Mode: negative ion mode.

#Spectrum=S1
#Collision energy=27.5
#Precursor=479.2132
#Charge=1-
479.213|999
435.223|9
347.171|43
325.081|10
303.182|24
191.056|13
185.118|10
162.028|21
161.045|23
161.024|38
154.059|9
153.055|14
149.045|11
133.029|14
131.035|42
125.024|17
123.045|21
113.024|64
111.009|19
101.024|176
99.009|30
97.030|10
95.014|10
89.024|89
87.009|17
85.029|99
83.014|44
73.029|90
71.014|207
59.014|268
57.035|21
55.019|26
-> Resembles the [M+HCOO]- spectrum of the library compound (CC12CCC(C(OC3OC(COC4OCC(O)(CO)C4O)C(O)C(O)C3O)C1)C(C)(C)O2, m/z 509.2240); the precursor differs by -CH2O. So [M+HCOO]- of C20H34O10. The link is tentative.
Annotated peaks: 479.213 C21H35O12- (precursor); 191.056 C7H11O6-; 161.045 C6H9O5-; 131.035 C5H7O4-; 125.024 C6H5O3-; 113.024 C5H5O3-; 111.009 C5H3O3-; 101.024 C4H5O3-; 99.009 C4H3O3-; 97.030 C5H5O2-; 95.014 C5H3O2-; 89.024 C3H5O3-; 87.009 C3H3O3-; 85.029 C4H5O2-; 83.014 C4H3O2-; 73.029 C3H5O2-; 71.014 C3H3O2-; 59.014 C2H3O2-; 57.035 C3H5O-; 55.019 C3H3O-

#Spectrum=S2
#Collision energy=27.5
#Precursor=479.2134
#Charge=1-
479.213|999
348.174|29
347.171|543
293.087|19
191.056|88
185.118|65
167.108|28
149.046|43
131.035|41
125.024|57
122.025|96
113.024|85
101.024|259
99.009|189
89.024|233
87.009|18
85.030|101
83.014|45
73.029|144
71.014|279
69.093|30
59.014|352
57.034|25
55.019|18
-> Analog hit: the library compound | CC1(C)C2CC=C(COC3OC(COC4OCC(O)(CO)C4O)C(O)C(O)C3O)C1C2 | [M-H]- | delta +34.0055 | +H2O2. Likely C21H36O12, observed as [M-H]-. Most simply two hydroxyls across a double bond, position undetermined. The formula is firmer than the structure.
Annotated peaks: 479.213 C21H35O12- (precursor); 347.171 C16H27O8-; 191.056 C7H11O6-; 185.118 C10H17O3-; 149.046 C5H9O5-; 131.035 C5H7O4-; 125.024 C6H5O3-; 113.024 C5H5O3-; 101.024 C4H5O3-; 99.009 C4H3O3-; 89.024 C3H5O3-; 87.009 C3H3O3-; 85.030 C4H5O2-; 83.014 C4H3O2-; 73.029 C3H5O2-; 71.014 C3H3O2-; 59.014 C2H3O2-; 57.034 C3H5O-; 55.019 C3H3O-

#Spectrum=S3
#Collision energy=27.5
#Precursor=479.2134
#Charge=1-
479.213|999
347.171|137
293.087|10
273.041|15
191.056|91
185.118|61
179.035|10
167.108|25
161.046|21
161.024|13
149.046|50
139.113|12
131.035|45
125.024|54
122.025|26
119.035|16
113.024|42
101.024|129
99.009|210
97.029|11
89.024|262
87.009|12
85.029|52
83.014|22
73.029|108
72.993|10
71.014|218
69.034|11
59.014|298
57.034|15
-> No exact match. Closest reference: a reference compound, CC1(C)C2CC=C(COC3OC(COC4OCC(O)(CO)C4O)C(O)C(O)C3O)C1C2 ([M-H]- 445.2079), shifted by +34.0055 (+H2O2). That gives C21H36O12 ([M-H]-). Reads as two hydroxyls across a double bond. The scaffold is a hypothesis.
Annotated peaks: 479.213 C21H35O12- (precursor); 347.171 C16H27O8-; 191.056 C7H11O6-; 185.118 C10H17O3-; 161.046 C6H9O5-; 149.046 C5H9O5-; 131.035 C5H7O4-; 125.024 C6H5O3-; 119.035 C4H7O4-; 113.024 C5H5O3-; 101.024 C4H5O3-; 99.009 C4H3O3-; 97.029 C5H5O2-; 89.024 C3H5O3-; 87.009 C3H3O3-; 85.029 C4H5O2-; 83.014 C4H3O2-; 73.029 C3H5O2-; 72.993 C2HO3-; 71.014 C3H3O2-; 69.034 C4H5O-; 59.014 C2H3O2-; 57.034 C3H5O-

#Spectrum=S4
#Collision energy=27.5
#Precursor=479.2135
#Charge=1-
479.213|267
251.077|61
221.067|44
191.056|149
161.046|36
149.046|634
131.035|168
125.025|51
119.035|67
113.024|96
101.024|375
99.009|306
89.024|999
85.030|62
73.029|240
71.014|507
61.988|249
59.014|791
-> Composition C21H35O12-; not identified further.
Annotated peaks: 479.213 C21H35O12- (precursor); 251.077 C9H15O8-; 221.067 C8H13O7-; 191.056 C7H11O6-; 149.046 C5H9O5-; 131.035 C5H7O4-; 125.025 C6H5O3-; 119.035 C4H7O4-; 113.024 C5H5O3-; 101.024 C4H5O3-; 99.009 C4H3O3-; 89.024 C3H5O3-; 85.030 C4H5O2-; 73.029 C3H5O2-; 71.014 C3H3O2-; 59.014 C2H3O2-

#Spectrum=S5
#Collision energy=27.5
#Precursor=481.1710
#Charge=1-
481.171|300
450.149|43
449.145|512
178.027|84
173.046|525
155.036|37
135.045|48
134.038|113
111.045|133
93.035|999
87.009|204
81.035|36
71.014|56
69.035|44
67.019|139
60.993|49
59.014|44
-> Likely formula C23H30O11 ([M-H]-, ion C23H29O11-).
Annotated peaks: 481.171 C23H29O11- (precursor); 449.145 C22H25O10-; 173.046 C7H9O5-; 135.045 C8H7O2-; 134.038 C8H6O2-•; 111.045 C6H7O2-; 93.035 C6H5O-; 87.009 C3H3O3-; 71.014 C3H3O2-; 69.035 C4H5O-; 67.019 C4H3O-; 60.993 CHO3-; 59.014 C2H3O2-

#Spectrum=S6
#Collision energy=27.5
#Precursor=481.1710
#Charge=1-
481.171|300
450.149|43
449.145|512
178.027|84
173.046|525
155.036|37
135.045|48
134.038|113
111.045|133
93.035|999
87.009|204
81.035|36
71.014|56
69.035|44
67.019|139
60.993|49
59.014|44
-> Likely formula C23H30O11 ([M-H]-, ion C23H29O11-). Class: Organooxygen compounds.
Annotated peaks: 481.171 C23H29O11- (precursor); 449.145 C22H25O10-; 173.046 C7H9O5-; 135.045 C8H7O2-; 134.038 C8H6O2-•; 111.045 C6H7O2-; 93.035 C6H5O-; 87.009 C3H3O3-; 71.014 C3H3O2-; 69.035 C4H5O-; 67.019 C4H3O-; 60.993 CHO3-; 59.014 C2H3O2-

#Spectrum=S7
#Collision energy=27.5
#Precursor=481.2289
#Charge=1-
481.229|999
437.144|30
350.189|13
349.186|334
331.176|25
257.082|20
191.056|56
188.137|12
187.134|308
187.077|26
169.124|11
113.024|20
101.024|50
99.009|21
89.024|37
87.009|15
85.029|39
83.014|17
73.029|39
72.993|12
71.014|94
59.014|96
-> Composition C21H37O12-; not identified further.
Annotated peaks: 481.229 C21H37O12- (precursor); 349.186 C16H29O8-; 331.176 C16H27O7-; 257.082 C15H13O4-; 191.056 C7H11O6-; 187.134 C10H19O3-; 187.077 C12H11O2-; 113.024 C5H5O3-; 101.024 C4H5O3-; 99.009 C4H3O3-; 89.024 C3H5O3-; 87.009 C3H3O3-; 85.029 C4H5O2-; 83.014 C4H3O2-; 73.029 C3H5O2-; 71.014 C3H3O2-; 59.014 C2H3O2-

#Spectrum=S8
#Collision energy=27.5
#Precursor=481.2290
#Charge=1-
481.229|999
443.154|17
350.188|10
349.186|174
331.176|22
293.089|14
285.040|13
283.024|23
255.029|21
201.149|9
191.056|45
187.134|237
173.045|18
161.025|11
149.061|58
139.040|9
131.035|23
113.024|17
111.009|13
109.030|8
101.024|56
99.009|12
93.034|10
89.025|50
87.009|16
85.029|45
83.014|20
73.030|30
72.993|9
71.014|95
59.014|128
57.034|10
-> Composition C21H37O12-; not identified further.
Annotated peaks: 481.229 C21H37O12- (precursor); 349.186 C16H29O8-; 293.089 C11H17O9-; 191.056 C7H11O6-; 187.134 C10H19O3-; 173.045 C7H9O5-; 161.025 C9H5O3-; 149.061 C9H9O2-; 131.035 C5H7O4-; 113.024 C5H5O3-; 111.009 C5H3O3-; 101.024 C4H5O3-; 99.009 C4H3O3-; 93.034 C6H5O-; 89.025 C3H5O3-; 87.009 C3H3O3-; 85.029 C4H5O2-; 83.014 C4H3O2-; 73.030 C3H5O2-; 71.014 C3H3O2-; 59.014 C2H3O2-; 57.034 C3H5O-

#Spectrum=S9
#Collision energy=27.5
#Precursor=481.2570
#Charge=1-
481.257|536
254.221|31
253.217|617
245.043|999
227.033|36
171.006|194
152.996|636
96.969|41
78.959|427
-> Fragments are those of a lysophosphatidylglycerol. Mass fits LPG 16:1, C22H43O9P, as [M-H]-.
Annotated peaks: 481.257 C22H42O9P- (precursor); 253.217 C16H29O2-; 245.043 C6H14O8P-; 171.006 C3H8O6P-; 152.996 C3H6O5P-; 96.969 H2O4P-; 78.959 O3P-

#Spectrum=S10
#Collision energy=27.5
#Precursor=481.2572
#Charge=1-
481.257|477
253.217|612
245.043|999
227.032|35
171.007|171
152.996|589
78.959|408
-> Fragments are those of a lysophosphatidylglycerol. Mass fits LPG 16:1, C22H43O9P, as [M-H]-. Double-bond position and branching are not determined.
Annotated peaks: 481.257 C22H42O9P- (precursor); 253.217 C16H29O2-; 245.043 C6H14O8P-; 171.007 C3H8O6P-; 152.996 C3H6O5P-; 78.959 O3P-

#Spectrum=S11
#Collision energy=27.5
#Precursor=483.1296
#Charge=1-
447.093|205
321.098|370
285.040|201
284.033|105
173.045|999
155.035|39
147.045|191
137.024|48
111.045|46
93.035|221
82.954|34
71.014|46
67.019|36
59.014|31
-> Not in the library, but it fragments like 4-Caffeoyl-5-feruloylquinic acid (COc1cc(C=CC(=O)OC2CC(O)(C(=O)O)CC(O)C2OC(=O)C=Cc2ccc(O)c(O)c2)ccc1O) offset by -46.0055 = -CH2O2. Ion C25H23O10-, neutral C25H24O10. The formula is firmer than the structure.
Annotated peaks: 321.098 C16H17O7-; 173.045 C7H9O5-; 155.035 C7H7O4-; 147.045 C9H7O2-; 137.024 C7H5O3-; 111.045 C6H7O2-; 93.035 C6H5O-; 71.014 C3H3O2-; 67.019 C4H3O-; 59.014 C2H3O2-

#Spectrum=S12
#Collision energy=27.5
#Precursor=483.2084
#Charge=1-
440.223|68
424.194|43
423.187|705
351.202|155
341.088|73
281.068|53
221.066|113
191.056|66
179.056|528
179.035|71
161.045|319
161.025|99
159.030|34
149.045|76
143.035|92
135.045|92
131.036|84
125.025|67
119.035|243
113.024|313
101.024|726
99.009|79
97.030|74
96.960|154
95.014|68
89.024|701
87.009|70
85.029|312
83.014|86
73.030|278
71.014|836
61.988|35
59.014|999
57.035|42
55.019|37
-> Level 3: related to the [M+HCOO]- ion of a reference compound, CC(=CCOC1OC(COC2OCC(O)(CO)C2O)C(O)C(O)C1O)C(C)(C)O, with +CH2 (+14.0157 Da). Likely C19H34O11, observed as [M+HCOO]-. Reads as one more CH2 (methylated form or homolog). The formula is firmer than the structure.
Annotated peaks: 423.187 C18H31O11-; 191.056 C7H11O6-; 161.045 C6H9O5-; 149.045 C5H9O5-; 143.035 C6H7O4-; 131.036 C5H7O4-; 125.025 C6H5O3-; 119.035 C4H7O4-; 113.024 C5H5O3-; 101.024 C4H5O3-; 99.009 C4H3O3-; 97.030 C5H5O2-; 95.014 C5H3O2-; 89.024 C3H5O3-; 87.009 C3H3O3-; 85.029 C4H5O2-; 83.014 C4H3O2-; 73.030 C3H5O2-; 71.014 C3H3O2-; 59.014 C2H3O2-; 57.035 C3H5O-; 55.019 C3H3O-
